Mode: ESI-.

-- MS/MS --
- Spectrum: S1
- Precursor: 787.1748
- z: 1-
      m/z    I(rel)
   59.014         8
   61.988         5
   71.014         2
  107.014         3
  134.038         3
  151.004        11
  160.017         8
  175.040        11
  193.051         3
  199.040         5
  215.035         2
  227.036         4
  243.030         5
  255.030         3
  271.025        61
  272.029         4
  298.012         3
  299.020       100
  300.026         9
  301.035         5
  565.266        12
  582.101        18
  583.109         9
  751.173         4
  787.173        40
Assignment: Ion C36H35O20-, likely [M-H]- of C36H36O20; structure open. Class: Flavonoids. CE 27.5.
Peaks: 787.173 C36H35O20- (precursor); 583.109 C28H23O14-; 582.101 C28H22O14-•; 301.035 C15H9O7-; 243.030 C13H7O5-; 199.040 C12H7O3-; 175.040 C10H7O3-; 59.014 C2H3O2-

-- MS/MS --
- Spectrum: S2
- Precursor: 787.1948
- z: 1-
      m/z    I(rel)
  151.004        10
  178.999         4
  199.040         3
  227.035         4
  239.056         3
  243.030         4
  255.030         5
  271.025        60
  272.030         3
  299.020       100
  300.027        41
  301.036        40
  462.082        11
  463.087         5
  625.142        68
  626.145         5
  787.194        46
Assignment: Formula C33H40O22, ion [M-H]-. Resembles Quercetin 3-O-beta-D-glucose-7-O-beta-D-gentiobioside (O=c1c(OC2OC(CO)C(O)C(O)C2O)c(-c2ccc(O)c(O)c2)oc2cc(OC3OC(COC4OC(CO)C(O)C(O)C4O)C(O)C(O)C3O)cc(O)c12) but not peak for peak; possibly an isomer. (Flavonoids). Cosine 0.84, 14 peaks. CE 27.5.
Peaks: 787.194 C33H39O22- (precursor); 301.036 C15H9O7-; 300.027 C15H8O7-•; 243.030 C13H7O5-; 227.035 C13H7O4-; 199.040 C12H7O3-

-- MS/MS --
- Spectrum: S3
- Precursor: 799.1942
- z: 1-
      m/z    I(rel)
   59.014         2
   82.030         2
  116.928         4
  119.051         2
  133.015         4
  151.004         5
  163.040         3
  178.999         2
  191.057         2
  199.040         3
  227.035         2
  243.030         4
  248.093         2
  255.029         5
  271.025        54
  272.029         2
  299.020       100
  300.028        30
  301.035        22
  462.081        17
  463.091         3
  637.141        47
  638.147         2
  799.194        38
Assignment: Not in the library, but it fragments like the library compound (O=c1c(OC2OC(CO)C(O)C(OC3OC(CO)C(O)C(O)C3OC3OCC(O)C(O)C3O)C2O)c(-c2ccc(O)c(O)c2)oc2cc(O)cc(O)c12) offset by +42.0106 = +C2H2O. That gives C34H40O22 ([M-H]-). The formula is firmer than the structure. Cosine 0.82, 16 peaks. CE 27.5.
Peaks: 799.194 C34H39O22- (precursor); 637.141 C28H29O17-; 462.081 C21H18O12-•; 301.035 C15H9O7-; 300.028 C15H8O7-•; 243.030 C13H7O5-; 227.035 C13H7O4-; 199.040 C12H7O3-; 163.040 C9H7O3-

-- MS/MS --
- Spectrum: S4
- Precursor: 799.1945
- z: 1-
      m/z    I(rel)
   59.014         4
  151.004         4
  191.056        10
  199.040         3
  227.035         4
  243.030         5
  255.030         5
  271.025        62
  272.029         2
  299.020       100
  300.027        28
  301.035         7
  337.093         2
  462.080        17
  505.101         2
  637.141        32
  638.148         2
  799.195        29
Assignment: Ion C34H39O22-, likely [M-H]- of C34H40O22; structure open. Class: Flavonoids. CE 27.5.
Peaks: 799.195 C34H39O22- (precursor); 637.141 C28H29O17-; 462.080 C21H18O12-•; 301.035 C15H9O7-; 300.027 C15H8O7-•; 243.030 C13H7O5-; 191.056 C7H11O6-

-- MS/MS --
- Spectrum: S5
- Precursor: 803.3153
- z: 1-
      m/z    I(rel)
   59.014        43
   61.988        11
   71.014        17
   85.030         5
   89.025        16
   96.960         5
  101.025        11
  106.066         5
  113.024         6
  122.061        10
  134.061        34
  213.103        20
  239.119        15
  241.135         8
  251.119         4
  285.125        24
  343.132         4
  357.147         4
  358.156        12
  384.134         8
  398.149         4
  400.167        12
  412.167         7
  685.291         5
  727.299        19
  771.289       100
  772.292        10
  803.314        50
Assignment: Ion formula C41H47N4O13-; adduct and structure open. Class: Tetrapyrroles and derivatives. CE 27.5.
Peaks: 803.314 C41H47N4O13- (precursor); 771.289 C40H43N4O12-; 727.299 C39H43N4O10-; 685.291 C37H41N4O9-; 412.167 C25H22N3O3-; 400.167 C24H22N3O3-; 384.134 C23H18N3O3-; 358.156 C22H20N3O2-; 343.132 C18H19N2O5-; 285.125 C16H17N2O3-; 251.119 C16H15N2O-; 241.135 C15H17N2O-; 239.119 C15H15N2O-; 213.103 C13H13N2O-; 134.061 C8H8NO-; 122.061 C7H8NO-; 113.024 C5H5O3-; 106.066 C7H8N-; 101.025 C4H5O3-; 89.025 C3H5O3-; 85.030 C4H5O2-; 71.014 C3H3O2-; 59.014 C2H3O2-

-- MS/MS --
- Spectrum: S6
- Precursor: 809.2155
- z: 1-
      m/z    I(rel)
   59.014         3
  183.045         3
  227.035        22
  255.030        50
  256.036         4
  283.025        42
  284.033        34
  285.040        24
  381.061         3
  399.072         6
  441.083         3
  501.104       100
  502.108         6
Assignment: Ion C36H41O21-, likely [M-H]- of C36H42O21; structure open. Class: Flavonoids. CE 27.5.
Peaks: 501.104 C24H21O12-; 399.072 C20H15O9-; 285.040 C15H9O6-; 284.033 C15H8O6-•; 227.035 C13H7O4-

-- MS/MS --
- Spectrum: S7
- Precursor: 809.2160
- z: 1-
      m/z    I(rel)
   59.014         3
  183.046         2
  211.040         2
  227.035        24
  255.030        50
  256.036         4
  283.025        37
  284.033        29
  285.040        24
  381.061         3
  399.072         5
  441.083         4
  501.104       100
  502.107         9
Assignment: Ion C36H41O21-, likely [M-H]- of C36H42O21; structure open. Class: Flavonoids. CE 27.5.
Peaks: 501.104 C24H21O12-; 399.072 C20H15O9-; 285.040 C15H9O6-; 284.033 C15H8O6-•; 227.035 C13H7O4-

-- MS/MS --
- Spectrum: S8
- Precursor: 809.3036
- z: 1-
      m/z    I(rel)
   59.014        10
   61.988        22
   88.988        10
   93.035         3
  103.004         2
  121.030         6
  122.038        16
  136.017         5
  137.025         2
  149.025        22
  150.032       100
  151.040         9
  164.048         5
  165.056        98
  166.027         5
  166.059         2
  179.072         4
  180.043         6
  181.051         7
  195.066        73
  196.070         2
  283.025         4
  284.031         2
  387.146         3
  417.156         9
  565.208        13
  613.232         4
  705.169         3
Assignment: Ion formula C42H49O16-; adduct and structure open. CE 27.5.
Peaks: 565.208 C31H33O10-; 417.156 C22H25O8-; 195.066 C10H11O4-; 181.051 C9H9O4-; 165.056 C9H9O3-; 151.040 C8H7O3-; 150.032 C8H6O3-•; 149.025 C8H5O3-; 122.038 C7H6O2-•; 121.030 C7H5O2-; 88.988 C2HO4-; 59.014 C2H3O2-

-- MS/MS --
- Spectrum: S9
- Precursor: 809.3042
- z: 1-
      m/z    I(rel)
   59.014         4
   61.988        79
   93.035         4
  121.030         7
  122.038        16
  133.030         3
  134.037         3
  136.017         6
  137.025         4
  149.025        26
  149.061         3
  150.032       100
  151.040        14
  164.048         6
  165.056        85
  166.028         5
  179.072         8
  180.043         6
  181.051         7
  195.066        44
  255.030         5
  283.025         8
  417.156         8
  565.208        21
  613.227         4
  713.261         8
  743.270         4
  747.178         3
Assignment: Ion formula C42H49O16-; adduct and structure open. CE 27.5.
Peaks: 713.261 C40H41O12-; 565.208 C31H33O10-; 417.156 C22H25O8-; 195.066 C10H11O4-; 181.051 C9H9O4-; 179.072 C10H11O3-; 165.056 C9H9O3-; 151.040 C8H7O3-; 150.032 C8H6O3-•; 149.025 C8H5O3-; 137.025 C7H5O3-; 122.038 C7H6O2-•; 121.030 C7H5O2-; 93.035 C6H5O-; 59.014 C2H3O2-

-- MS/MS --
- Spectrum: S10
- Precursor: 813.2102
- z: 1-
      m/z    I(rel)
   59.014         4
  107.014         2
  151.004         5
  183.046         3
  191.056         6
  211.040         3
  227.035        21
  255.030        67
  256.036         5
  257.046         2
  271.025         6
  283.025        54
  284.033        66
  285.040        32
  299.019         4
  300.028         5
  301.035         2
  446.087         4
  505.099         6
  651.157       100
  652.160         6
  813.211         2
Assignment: Ion C35H41O22-, likely [M-H]- of C35H42O22; structure open. Class: Flavonoids. CE 27.5.
Peaks: 813.211 C35H41O22- (precursor); 651.157 C29H31O17-; 505.099 C23H21O13-; 285.040 C15H9O6-; 284.033 C15H8O6-•; 227.035 C13H7O4-; 191.056 C7H11O6-
Candidates for C35H42O22 [M-H]-, with the chance of each: 0.15 CC(=O)OCC1OC(Oc2c(-c3ccc(O)cc3)oc3cc(OC4OC(CO)C(O)C(O)C4O)cc(O)c3c2=O)C(OC2OC(CO)C(O)C(O)C2O)C(O)C1O; 0.14 CC(=O)OCC1OC(OC2C(Oc3c(-c4ccc(O)cc4)oc4cc(OC5OC(CO)C(O)C(O)C5O)cc(O)c4c3=O)OC(CO)C(O)C2O)C(O)C(O)C1O; 0.71 something else

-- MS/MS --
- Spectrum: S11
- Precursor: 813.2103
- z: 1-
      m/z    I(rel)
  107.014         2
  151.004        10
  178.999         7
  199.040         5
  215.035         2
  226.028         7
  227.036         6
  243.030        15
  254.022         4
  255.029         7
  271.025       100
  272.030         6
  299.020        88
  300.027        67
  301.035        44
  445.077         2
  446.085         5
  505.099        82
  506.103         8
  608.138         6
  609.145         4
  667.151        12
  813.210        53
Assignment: Ion C35H41O22-, likely [M-H]- of C35H42O22; structure open. Class: Flavonoids. CE 27.5.
Peaks: 813.210 C35H41O22- (precursor); 667.151 C29H31O18-; 505.099 C23H21O13-; 301.035 C15H9O7-; 300.027 C15H8O7-•; 243.030 C13H7O5-; 227.036 C13H7O4-; 199.040 C12H7O3-

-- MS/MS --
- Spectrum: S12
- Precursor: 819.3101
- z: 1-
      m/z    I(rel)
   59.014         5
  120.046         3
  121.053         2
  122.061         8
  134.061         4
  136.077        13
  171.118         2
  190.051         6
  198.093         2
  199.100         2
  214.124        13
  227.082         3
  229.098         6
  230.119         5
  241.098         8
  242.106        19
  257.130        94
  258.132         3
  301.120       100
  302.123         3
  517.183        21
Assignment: Ion formula C41H47N4O14-; adduct and structure open. Class: Tetrapyrroles and derivatives. CE 27.5.
Peaks: 517.183 C25H29N2O10-; 301.120 C16H17N2O4-; 257.130 C15H17N2O2-; 242.106 C14H14N2O2-•; 241.098 C14H13N2O2-; 230.119 C14H16NO2-; 229.098 C13H13N2O2-; 214.124 C14H16NO-; 190.051 C10H8NO3-; 136.077 C8H10NO-; 122.061 C7H8NO-; 59.014 C2H3O2-

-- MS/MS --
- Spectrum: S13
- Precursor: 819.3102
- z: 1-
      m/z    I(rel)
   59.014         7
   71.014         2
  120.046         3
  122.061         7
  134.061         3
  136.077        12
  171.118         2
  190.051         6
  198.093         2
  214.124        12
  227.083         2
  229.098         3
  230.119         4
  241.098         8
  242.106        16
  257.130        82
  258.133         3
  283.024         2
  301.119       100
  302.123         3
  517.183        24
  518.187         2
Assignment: Ion formula C41H47N4O14-; adduct and structure open. Class: Tetrapyrroles and derivatives. CE 27.5.
Peaks: 517.183 C25H29N2O10-; 301.119 C16H17N2O4-; 257.130 C15H17N2O2-; 242.106 C14H14N2O2-•; 241.098 C14H13N2O2-; 230.119 C14H16NO2-; 214.124 C14H16NO-; 190.051 C10H8NO3-; 136.077 C8H10NO-; 122.061 C7H8NO-; 59.014 C2H3O2-

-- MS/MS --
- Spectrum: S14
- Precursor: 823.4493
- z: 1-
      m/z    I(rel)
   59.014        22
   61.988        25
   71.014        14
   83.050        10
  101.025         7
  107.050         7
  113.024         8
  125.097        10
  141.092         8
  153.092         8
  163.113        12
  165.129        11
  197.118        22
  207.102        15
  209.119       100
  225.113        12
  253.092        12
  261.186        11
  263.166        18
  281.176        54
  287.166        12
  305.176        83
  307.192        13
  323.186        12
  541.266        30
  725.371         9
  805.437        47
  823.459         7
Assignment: Ion formula C43H67O15-; adduct and structure open. CE 27.5.
Peaks: 805.437 C43H65O14-; 541.266 C27H41O11-; 323.186 C18H27O5-; 307.192 C18H27O4-; 305.176 C18H25O4-; 287.166 C18H23O3-; 281.176 C16H25O4-; 263.166 C16H23O3-; 261.186 C17H25O2-; 253.092 C9H17O8-; 225.113 C12H17O4-; 209.119 C12H17O3-; 207.102 C12H15O3-; 197.118 C11H17O3-; 165.129 C11H17O-; 163.113 C11H15O-; 153.092 C9H13O2-; 141.092 C8H13O2-; 125.097 C8H13O-; 113.024 C5H5O3-; 107.050 C7H7O-; 101.025 C4H5O3-; 83.050 C5H7O-; 71.014 C3H3O2-; 59.014 C2H3O2-

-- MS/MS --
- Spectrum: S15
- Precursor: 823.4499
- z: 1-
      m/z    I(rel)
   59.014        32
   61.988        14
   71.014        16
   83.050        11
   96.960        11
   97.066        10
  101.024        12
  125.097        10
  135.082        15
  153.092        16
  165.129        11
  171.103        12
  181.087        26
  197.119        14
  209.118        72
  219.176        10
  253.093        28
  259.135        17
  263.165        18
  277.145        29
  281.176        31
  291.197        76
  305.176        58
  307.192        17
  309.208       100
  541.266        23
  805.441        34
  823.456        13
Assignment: Ion formula C43H67O15-; adduct and structure open. CE 27.5.
Peaks: 823.456 C43H67O15- (precursor); 805.441 C43H65O14-; 541.266 C27H41O11-; 309.208 C18H29O4-; 307.192 C18H27O4-; 305.176 C18H25O4-; 291.197 C18H27O3-; 281.176 C16H25O4-; 277.145 C16H21O4-; 263.165 C16H23O3-; 259.135 C16H19O3-; 253.093 C9H17O8-; 219.176 C15H23O-; 209.118 C12H17O3-; 197.119 C11H17O3-; 181.087 C10H13O3-; 171.103 C9H15O3-; 165.129 C11H17O-; 153.092 C9H13O2-; 135.082 C9H11O-; 125.097 C8H13O-; 101.024 C4H5O3-; 97.066 C6H9O-; 83.050 C5H7O-; 71.014 C3H3O2-; 59.014 C2H3O2-

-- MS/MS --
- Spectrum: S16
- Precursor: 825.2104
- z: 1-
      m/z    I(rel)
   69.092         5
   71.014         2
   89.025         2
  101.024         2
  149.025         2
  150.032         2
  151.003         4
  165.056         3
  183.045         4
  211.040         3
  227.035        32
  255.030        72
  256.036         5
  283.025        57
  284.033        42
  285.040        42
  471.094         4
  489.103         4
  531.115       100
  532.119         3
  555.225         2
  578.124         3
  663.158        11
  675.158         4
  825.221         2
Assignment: Ion C36H41O22-, likely [M-H]- of C36H42O22; structure open. Class: Flavonoids. CE 27.5.
Peaks: 663.158 C30H31O17-; 531.115 C25H23O13-; 471.094 C23H19O11-; 285.040 C15H9O6-; 284.033 C15H8O6-•; 227.035 C13H7O4-

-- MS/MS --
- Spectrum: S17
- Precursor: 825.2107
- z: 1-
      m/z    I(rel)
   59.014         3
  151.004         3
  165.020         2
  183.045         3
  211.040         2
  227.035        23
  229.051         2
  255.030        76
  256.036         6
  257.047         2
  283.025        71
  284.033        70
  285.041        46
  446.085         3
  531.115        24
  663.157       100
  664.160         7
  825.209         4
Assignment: Level 3: related to the [M-H]- ion of a known compound, CC(=O)OCC1OC(Oc2c(-c3ccc(O)cc3)oc3cc(OC4OC(CO)C(O)C(O)C4O)cc(O)c3c2=O)C(OC2OC(C)C(O)C(O)C2O)C(O)C1O, with +CO (+27.9949 Da). Likely C36H42O22, observed as [M-H]-. The link is tentative. CE 27.5.
Peaks: 825.209 C36H41O22- (precursor); 663.157 C30H31O17-; 285.041 C15H9O6-; 284.033 C15H8O6-•; 257.047 C14H9O5-; 229.051 C13H9O4-; 227.035 C13H7O4-; 211.040 C13H7O3-; 183.045 C12H7O2-

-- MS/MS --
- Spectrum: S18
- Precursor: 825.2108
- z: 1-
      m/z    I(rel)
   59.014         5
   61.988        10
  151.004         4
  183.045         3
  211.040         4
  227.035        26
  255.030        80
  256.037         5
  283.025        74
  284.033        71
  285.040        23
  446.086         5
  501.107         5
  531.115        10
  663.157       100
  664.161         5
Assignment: Ion formula C36H41O22-; adduct and structure open. Class: Flavonoids. CE 27.5.
Peaks: 663.157 C30H31O17-; 531.115 C25H23O13-; 285.040 C15H9O6-; 284.033 C15H8O6-•; 227.035 C13H7O4-; 59.014 C2H3O2-

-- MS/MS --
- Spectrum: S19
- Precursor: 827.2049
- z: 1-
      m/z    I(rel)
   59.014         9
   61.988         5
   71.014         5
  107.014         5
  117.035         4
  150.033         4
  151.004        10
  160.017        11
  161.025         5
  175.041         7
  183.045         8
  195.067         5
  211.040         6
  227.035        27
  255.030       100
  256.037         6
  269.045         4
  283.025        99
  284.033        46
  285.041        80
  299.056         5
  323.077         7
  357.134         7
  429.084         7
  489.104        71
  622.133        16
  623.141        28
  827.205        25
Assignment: Ion C39H39O20-, likely [M-H]- of C39H40O20; structure open. Class: Flavonoids. CE 27.5.
Peaks: 827.205 C39H39O20- (precursor); 623.141 C31H27O14-; 622.133 C31H26O14-•; 489.104 C23H21O12-; 429.084 C21H17O10-; 357.134 C20H21O6-; 323.077 C15H15O8-; 299.056 C16H11O6-; 285.041 C15H9O6-; 284.033 C15H8O6-•; 269.045 C15H9O5-; 227.035 C13H7O4-; 211.040 C13H7O3-; 195.067 C10H11O4-; 183.045 C12H7O2-; 175.041 C10H7O3-; 161.025 C9H5O3-; 71.014 C3H3O2-; 59.014 C2H3O2-

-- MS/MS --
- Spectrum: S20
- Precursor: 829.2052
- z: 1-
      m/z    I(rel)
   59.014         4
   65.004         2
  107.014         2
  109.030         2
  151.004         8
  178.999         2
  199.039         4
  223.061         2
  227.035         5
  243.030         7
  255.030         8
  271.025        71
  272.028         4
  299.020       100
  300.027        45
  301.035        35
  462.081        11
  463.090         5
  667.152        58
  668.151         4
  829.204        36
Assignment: Ion C35H41O23-, likely [M-H]- of C35H42O23; structure open. Class: Flavonoids. CE 27.5.
Peaks: 829.204 C35H41O23- (precursor); 667.152 C29H31O18-; 463.090 C21H19O12-; 462.081 C21H18O12-•; 301.035 C15H9O7-; 300.027 C15H8O7-•; 243.030 C13H7O5-; 227.035 C13H7O4-
Candidates for C35H42O23 [M-H]-, with the chance of each: 0.11 CC(=O)OCC1OC(OC2C(Oc3c(-c4ccc(O)c(O)c4)oc4cc(OC5OC(CO)C(O)C(O)C5O)cc(O)c4c3=O)OC(CO)C(O)C2O)C(O)C(O)C1O (in silico); 0.89 something else

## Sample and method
Species named by the depositors: Aconitum carmichaelii
Acquired on: Q Exactive
Dataset: Reference metabolome of Aconitum carmichaelii, several tissues, redundant spectra removed
